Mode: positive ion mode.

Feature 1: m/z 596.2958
# main peaks (above 25% of base peak)
207.9992, 389.3033, 120.9647
# other peaks (below 25%)
510.2555, 509.2555, 535.2775 [C27H45NaO7P+ (loss of CH3NO2)], 146.9798, 391.3109, 282.9763, 296.1554, 357.0127, 411.2918, 390.3066, 135.1518, 191.0731, 221.9624, 393.1497, 179.1019, 133.1050, 491.2462, 205.9915, 479.2765, 491.3328 [C27H48NaO6+ (loss of CNO3P)], 507.2300, 483.2626, 220.1042, 571.1075, 253.1502, 113.0581, 423.4865, 104.1113, 209.0040, 240.0935, 195.0023 [C3H9NaO6P+], 349.2617, 107.9682
-> Likely formula C28H48NO9P ([M+Na]+, ion C28H48NNaO9P+). Likely class: Glycerophospholipids. This ion alone may not settle the call. Elutes at 6.4 min.

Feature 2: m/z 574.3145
# main peaks (above 25% of base peak)
389.3046 [C25H41O3+ (loss of C3H8NO6P)], 184.0735
# other peaks (below 25%)
390.3064, 185.0772, 391.3120, 173.0215, 402.2997 [C25H40NO3+ (loss of C3H9O6P)], 104.1066 [C5H14NO+], 185.1359, 107.0843 [C8H11+], 315.2655 [C22H35O+], 124.9996 [C2H6O4P+], 123.1126, 119.0867 [C9H11+], 203.1854, 133.1003, 175.1482, 157.1010, 121.0989, 191.1392
-> Likely formula C28H48NO9P ([M+H]+, ion C28H49NO9P+). Likely class: Glycerophospholipids. Elutes at 6.4 min.

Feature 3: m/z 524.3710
# main peaks (above 25% of base peak)
184.0737, 104.1066 [C5H14NO+]
# other peaks (below 25%)
341.3066 [C21H41O3+ (loss of C5H14NO4P)], 258.1093, 506.3763, 506.3514, 421.2866 [C25H42O3P+ (loss of CH13NO4)], 524.3660 [C26H55NO7P+ (precursor)], 375.2503, 106.0496 [C3H8NO3+], 196.0935, 276.2011, 247.1981, 433.2283, 522.5937, 121.0630 [C8H9O+], 123.0771, 357.1502, 445.3285, 522.2617, 185.0782, 140.0803, 342.2969 [C20H40NO3+ (loss of C6H15O4P)], 387.8782, 459.3169, 507.3025, 267.2747, 411.2938, 270.3091, 287.1326, 320.2234, 329.8931, 387.2926 [C25H39O3+ (loss of CH16NO4P)], 172.1215, 283.9009, 354.2975 [C21H40NO3+ (loss of C5H15O4P)]
-> Ion formula C26H55NO7P+; adduct and structure open. Likely class: Glycerophospholipids. Elutes at 6.8 min.

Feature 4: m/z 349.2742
# main peaks (above 25% of base peak)
179.1435 [C12H19O+ (loss of C10H18O2)]
# other peaks (below 25%)
180.1448, 123.0799 [C8H11O+], 109.0641 [C7H9O+], 293.2061, 331.2596 [C22H35O2+ (loss of H2O)], 349.2734 [C22H37O3+ (precursor)], 294.2238, 193.1603 [C13H21O+ (loss of C9H16O2)], 105.0701 [C8H9+], 275.2086, 124.0815, 121.0673
-> Likely formula C22H36O3 ([M+H]+, ion C22H37O3+). Elutes at 7.0 min.
Candidates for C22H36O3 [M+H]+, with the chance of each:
- 12,15-Epoxy-13,14-dimethyleicosa-10,12,14-trienoic acid, CCCCCc1oc(C=CCCCCCCCCC(=O)O)c(C)c1C 0.50
- 10-(4-octylfuran-3-yl)dec-8-enoic acid, CCCCCCCCc1cocc1CC=CCCCCCCC(=O)O 0.04
- none of these 0.46

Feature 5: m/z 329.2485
# main peaks (above 25% of base peak)
145.1011 [C11H13+ (loss of C11H20O2)], 119.0841 [C9H11+], 133.1004 [C10H13+ (loss of C12H20O2)], 105.0685 [C8H9+], 147.1176 [C11H15+ (loss of C11H18O2)], 173.1321 [C13H17+ (loss of C9H16O2)], 121.0626, 91.0529 [C7H7+], 131.0832, 159.1139, 107.0849 [C8H11+], 129.0682 [C10H9+], 239.1808 [C18H23+ (loss of C4H10O2)], 149.0925, 161.1304, 128.0561, 211.1455
# other peaks (below 25%)
181.0952, 117.0704 [C9H9+], 199.1505, 132.0848, 144.0895, 143.0849 [C11H11+ (loss of C11H22O2)], 224.9067, 121.0996 [C9H13+], 187.1429, 149.1311 [C11H17+ (loss of C11H16O2)], 156.0670, 183.1175 [C14H15+ (loss of C8H18O2)], 269.2338, 118.0691, 130.0729, 194.9100, 125.0961 [C8H13O+], 209.1246, 155.0884
-> Ion formula C22H33O2+; adduct and structure open. Elutes at 7.8 min.

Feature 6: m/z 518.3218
# main peaks (above 25% of base peak)
459.2484 [C21H41NaO7P+ (loss of C3H9N)], 104.1066 [C5H14NO+], 313.2741 [C19H37O3+], 460.2521
# other peaks (below 25%)
146.9819 [C2H5NaO4P+], 294.1833 [C13H29NO4P+], 457.1233, 518.3190 [C24H50NNaO7P+ (precursor)], 105.1029, 303.1564 [C11H28O7P+], 140.1416 [C9H18N+], 159.0330, 197.0753, 271.1214, 323.2687, 175.1137 [C12H15O+], 418.8274, 215.0994, 217.0506, 461.2654 [C21H43NaO7P+ (loss of C3H7N)], 115.0520, 150.0993, 256.9042, 278.0799, 314.2702 [C18H36NO3+], 478.1977, 184.0840, 343.1121, 415.2281, 124.9989, 124.0683, 127.0409, 335.2502, 423.1844, 503.2990, 105.9021
-> [M+Na]+ of LPC 16:0, C24H50NO7P. Elutes at 6.3 min.

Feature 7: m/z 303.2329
# main peaks (above 25% of base peak)
119.0837 [C9H11+ (loss of C11H20O2)], 105.0694 [C8H9+ (loss of C12H22O2)], 133.1025 [C10H13+ (loss of C10H18O2)], 121.1015 [C9H13+ (loss of C11H18O2)], 117.0692 [C9H9+ (loss of C11H22O2)], 131.0862 [C10H11+ (loss of C10H20O2)], 175.1441, 135.1170 [C10H15+ (loss of C10H16O2)], 161.1324 [C12H17+ (loss of C8H14O2)], 120.0893, 221.1541 [C14H21O2+ (loss of C6H10)], 187.1132 [C13H15O+ (loss of C7H16O)], 129.0681 [C10H9+ (loss of C10H22O2)], 261.1861 [C17H25O2+ (loss of C3H6)], 109.1039, 157.1051, 107.0837 [C8H11+ (loss of C12H20O2)], 189.1297
# other peaks (below 25%)
159.1167 [C12H15+ (loss of C8H16O2)], 145.1022 [C11H13+ (loss of C9H18O2)], 303.2313 [C20H31O2+ (precursor)], 189.1593, 262.1970, 139.0784, 181.1184, 217.1548, 220.1485, 112.0783, 171.1134, 183.1163, 188.1655, 230.1517, 134.1034, 218.7599, 257.1891 [C18H25O+ (loss of C2H6O)], 95.0857 [C7H11+]
-> Ion formula C20H31O2+; adduct and structure open. Elutes at 7.5 min.

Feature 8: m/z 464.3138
# main peaks (above 25% of base peak)
292.3013 [C20H38N+ (loss of C3H9O6P)], 310.3100 [C20H40NO+ (loss of C3H7O5P)], 293.3087
# other peaks (below 25%)
311.3151, 235.0362, 190.0656, 401.1706, 139.0414, 378.3106 [C20H45NO3P+ (loss of C3H2O3)], 184.0692, 217.1741, 155.0084 [C3H8O5P+], 291.0924, 98.9859 [H4O4P+], 120.9888, 221.1160 [C13H17O3+], 313.0283, 385.2087, 171.1103, 198.0580, 333.1660, 390.2791 [C20H41NO4P+ (loss of C3H6O2)], 324.8741, 288.8624, 446.3296, 459.2155, 405.2267, 318.2186 [C16H33NO3P+ (loss of C7H14O3)], 327.1776, 379.1743, 225.0038, 372.7072, 445.2919, 334.2785, 401.1068, 405.2548
-> Ion formula C23H47NO6P+; adduct and structure open. Elutes at 6.5 min.

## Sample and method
Species: Acropora yongei
Acquired on: maXis
Study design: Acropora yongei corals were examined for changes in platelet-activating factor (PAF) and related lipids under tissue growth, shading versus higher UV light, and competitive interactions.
Method: C18 UPLC, positive ESI, maXis Q-TOF
Extract: 70% methanol
Material: coral tissue extract
Dataset: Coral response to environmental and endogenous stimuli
